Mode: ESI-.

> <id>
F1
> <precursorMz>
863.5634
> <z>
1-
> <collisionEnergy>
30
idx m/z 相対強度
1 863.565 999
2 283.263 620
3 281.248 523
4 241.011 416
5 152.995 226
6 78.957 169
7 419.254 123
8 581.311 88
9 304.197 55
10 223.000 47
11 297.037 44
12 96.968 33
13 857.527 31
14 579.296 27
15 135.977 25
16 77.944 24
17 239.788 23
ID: Level 3: PI 18:0_18:1 | C45H85O13P | [M-H]-. It comes off at 5.0 min.
Fragment ions: 863.565 C45H84O13P- (precursor); 283.263 C18H35O2-; 281.248 C18H33O2-; 223.000 C6H8O7P-; 152.995 C3H6O5P-

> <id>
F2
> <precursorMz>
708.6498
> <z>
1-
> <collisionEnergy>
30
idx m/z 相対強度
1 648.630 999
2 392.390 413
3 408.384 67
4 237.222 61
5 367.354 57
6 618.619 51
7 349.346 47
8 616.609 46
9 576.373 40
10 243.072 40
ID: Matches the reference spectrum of Cer 42:1;O2: C42H83NO3, ion [M+CH3COO]-. Sum composition; the individual chains are not resolved. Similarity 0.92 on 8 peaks. It comes off at 8.4 min.
Fragment ions: 648.630 C42H82NO3- (C2H4O2 lost); 618.619 C41H80NO2- (C3H6O3 lost); 408.384 C26H50NO2-; 392.390 C26H50NO-; 349.346 C24H45O-; 237.222 C16H29O-

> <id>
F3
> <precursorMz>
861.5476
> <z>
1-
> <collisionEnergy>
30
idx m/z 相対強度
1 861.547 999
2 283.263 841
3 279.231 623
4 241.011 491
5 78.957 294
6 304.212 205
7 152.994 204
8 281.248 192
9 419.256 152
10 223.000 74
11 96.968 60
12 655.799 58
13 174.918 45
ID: [M-H]- of PI 18:0_18:2, C45H83O13P (rule-based lipid annotation). It comes off at 4.6 min.
Fragment ions: 861.547 C45H82O13P- (precursor); 283.263 C18H35O2-; 281.248 C18H33O2-; 279.231 C18H31O2-; 223.000 C6H8O7P-; 152.994 C3H6O5P-; 78.957 O3P-

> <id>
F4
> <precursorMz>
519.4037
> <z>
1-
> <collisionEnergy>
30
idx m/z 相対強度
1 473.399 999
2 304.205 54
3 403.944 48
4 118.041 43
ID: Composition C32H55O5-; not identified further. It comes off at 5.6 min.
Fragment ions: 473.399 C31H53O3- (CH2O2 lost)

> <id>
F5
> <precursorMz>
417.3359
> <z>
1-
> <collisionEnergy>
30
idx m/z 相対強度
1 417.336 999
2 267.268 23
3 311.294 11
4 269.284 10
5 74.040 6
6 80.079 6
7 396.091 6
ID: C27H45O3-; most likely C27H46O3 as [M-H]-. No structure assigned. It comes off at 4.4 min.
Structure candidates for C27H46O3 [M-H]-, most likely first: octadecyl 3-(4-hydroxyphenyl)propanoate, CCCCCCCCCCCCCCCCCCOC(=O)CCc1ccc(O)cc1 0.48; other 0.52
Fragment ions: 417.336 C27H45O3- (precursor); 311.294 C20H39O2-; 269.284 C18H37O-; 267.268 C18H35O-

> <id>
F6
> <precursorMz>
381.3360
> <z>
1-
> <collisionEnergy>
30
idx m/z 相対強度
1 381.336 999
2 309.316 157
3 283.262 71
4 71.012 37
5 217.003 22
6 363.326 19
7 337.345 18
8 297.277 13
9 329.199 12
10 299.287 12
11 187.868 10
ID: Composition C24H45O3-; not identified further. It comes off at 3.5 min.
Fragment ions: 381.336 C24H45O3- (precursor); 363.326 C24H43O2- (H2O lost); 337.345 C23H45O- (CO2 lost); 309.316 C21H41O- (C3H4O2 lost); 297.277 C19H37O2- (C5H8O lost); 283.262 C18H35O2- (C6H10O lost)

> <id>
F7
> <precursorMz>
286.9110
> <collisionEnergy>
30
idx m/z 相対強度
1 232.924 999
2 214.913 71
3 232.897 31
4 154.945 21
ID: No confident match or formula. It comes off at 5.7 min.

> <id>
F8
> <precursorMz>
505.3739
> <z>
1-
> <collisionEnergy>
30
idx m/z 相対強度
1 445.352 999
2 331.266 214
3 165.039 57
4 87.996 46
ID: Composition C27H53O8-; not identified further. It comes off at 11.8 min.
Fragment ions: 445.352 C25H49O6- (C2H4O2 lost); 165.039 C5H9O6-

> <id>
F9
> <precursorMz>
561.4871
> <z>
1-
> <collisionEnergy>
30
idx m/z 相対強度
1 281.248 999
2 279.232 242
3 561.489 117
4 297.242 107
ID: Composition C36H65O4-; not identified further. Likely class: Fatty Acyls. It comes off at 5.9 min.
Fragment ions: 561.489 C36H65O4- (precursor); 297.242 C18H33O3-; 281.248 C18H33O2-; 279.232 C18H31O2-

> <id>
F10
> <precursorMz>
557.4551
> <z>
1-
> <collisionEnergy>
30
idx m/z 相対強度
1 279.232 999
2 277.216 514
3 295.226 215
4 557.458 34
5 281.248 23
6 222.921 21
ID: Composition C36H61O4-; not identified further. Likely class: Fatty Acyls. It comes off at 4.9 min.
Fragment ions: 557.458 C36H61O4- (precursor); 295.226 C18H31O3-; 279.232 C18H31O2-; 277.216 C18H29O2-

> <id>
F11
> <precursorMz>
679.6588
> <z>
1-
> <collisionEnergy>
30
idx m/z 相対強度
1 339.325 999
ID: Composition C44H87O4-; not identified further. It comes off at 4.4 min.
Fragment ions: 339.325 C22H43O2-

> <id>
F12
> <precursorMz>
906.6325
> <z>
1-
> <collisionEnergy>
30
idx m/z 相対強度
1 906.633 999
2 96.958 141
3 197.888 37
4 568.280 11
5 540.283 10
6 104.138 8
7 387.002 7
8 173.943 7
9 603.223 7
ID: C48H92NO12S-; most likely C48H93NO12S as [M-H]-. No structure assigned. Likely class: Sphingolipids. It comes off at 5.9 min.
Fragment ions: 906.633 C48H92NO12S- (precursor); 568.280 C25H46NO11S-; 540.283 C24H46NO10S-; 96.958 HO4S-

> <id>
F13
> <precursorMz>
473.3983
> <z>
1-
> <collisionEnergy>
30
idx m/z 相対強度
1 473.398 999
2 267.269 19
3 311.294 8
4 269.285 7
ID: C31H53O3-; most likely C31H54O3 as [M-H]-. No structure assigned. Likely class: Fatty Acyls. It comes off at 5.5 min.
Structure candidates for C31H54O3 [M-H]-, most likely first: octadecyl 3-(3-tert-butyl-4-hydroxyphenyl)propanoate, CCCCCCCCCCCCCCCCCCOC(=O)CCc1ccc(O)c(C(C)(C)C)c1 0.13; other 0.87
Fragment ions: 473.398 C31H53O3- (precursor); 311.294 C20H39O2-; 269.285 C18H37O-; 267.269 C18H35O-

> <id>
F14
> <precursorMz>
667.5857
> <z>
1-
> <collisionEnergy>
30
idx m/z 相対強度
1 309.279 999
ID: Composition C41H79O6-; not identified further. Likely class: Glycerolipids. It comes off at 3.3 min.
Fragment ions: 309.279 C20H37O2-

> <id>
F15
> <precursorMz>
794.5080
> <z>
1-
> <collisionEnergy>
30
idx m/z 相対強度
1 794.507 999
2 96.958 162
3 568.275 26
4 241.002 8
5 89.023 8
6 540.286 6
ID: C40H76NO12S-; most likely C40H77NO12S as [M-H]-. No structure assigned. Likely class: Sphingolipids. It comes off at 3.8 min.
Fragment ions: 794.507 C40H76NO12S- (precursor); 568.275 C25H46NO11S-; 241.002 C6H9O8S-; 96.958 HO4S-; 89.023 C3H5O3-

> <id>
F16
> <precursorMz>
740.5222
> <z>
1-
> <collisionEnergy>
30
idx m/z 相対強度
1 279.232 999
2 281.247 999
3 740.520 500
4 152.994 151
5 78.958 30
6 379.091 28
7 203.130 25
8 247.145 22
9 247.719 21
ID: C41H75NO8P-; most likely C41H76NO8P as [M-H]-. No structure assigned. It comes off at 3.9 min.
Fragment ions: 740.520 C41H75NO8P- (precursor); 281.247 C18H33O2-; 279.232 C18H31O2-; 152.994 C3H6O5P-

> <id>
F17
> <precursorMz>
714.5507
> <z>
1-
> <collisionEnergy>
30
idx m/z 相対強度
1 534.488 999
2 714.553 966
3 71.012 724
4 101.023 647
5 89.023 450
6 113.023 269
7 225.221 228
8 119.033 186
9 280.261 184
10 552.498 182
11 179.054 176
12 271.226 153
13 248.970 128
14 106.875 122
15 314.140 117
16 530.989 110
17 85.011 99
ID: C40H76NO9-; most likely C40H77NO9 as [M-H]-. No structure assigned. Likely class: Sphingolipids. It comes off at 4.9 min.
Fragment ions: 714.553 C40H76NO9- (precursor); 552.498 C34H66NO4-; 534.488 C34H64NO3-; 314.140 C18H20NO4-; 280.261 C18H34NO-; 271.226 C16H31O3-; 225.221 C15H29O-; 179.054 C6H11O6-; 119.033 C4H7O4-; 113.023 C5H5O3-; 101.023 C4H5O3-; 71.012 C3H3O2-

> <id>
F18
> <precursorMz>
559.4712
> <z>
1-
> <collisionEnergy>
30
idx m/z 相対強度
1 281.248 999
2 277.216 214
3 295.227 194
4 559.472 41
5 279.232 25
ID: Composition C36H63O4-; not identified further. Likely class: Fatty Acyls. It comes off at 5.4 min.
Fragment ions: 559.472 C36H63O4- (precursor); 295.227 C18H31O3-; 281.248 C18H33O2-; 277.216 C18H29O2-

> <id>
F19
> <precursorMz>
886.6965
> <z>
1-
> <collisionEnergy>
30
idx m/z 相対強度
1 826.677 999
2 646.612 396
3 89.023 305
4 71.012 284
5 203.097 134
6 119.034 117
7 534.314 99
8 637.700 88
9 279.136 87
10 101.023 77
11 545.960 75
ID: [M+CH3COO]- of HexCer 42:1;O3, C48H93NO9. It comes off at 7.5 min.
Fragment ions: 826.677 C48H92NO9- (C2H4O2 lost); 646.612 C42H80NO3-; 279.136 C19H19O2-; 119.034 C4H7O4-; 101.023 C4H5O3-; 89.023 C3H5O3-; 71.012 C3H3O2-

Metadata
Sample origin: Homo sapiens
Instrument: Thermo Q Exactive Plus Orbitrap
Sample metadata: method: CSH, negative mode; time: time point 8; material: jejunum lumen supernatant; factor: Time point 8
Project: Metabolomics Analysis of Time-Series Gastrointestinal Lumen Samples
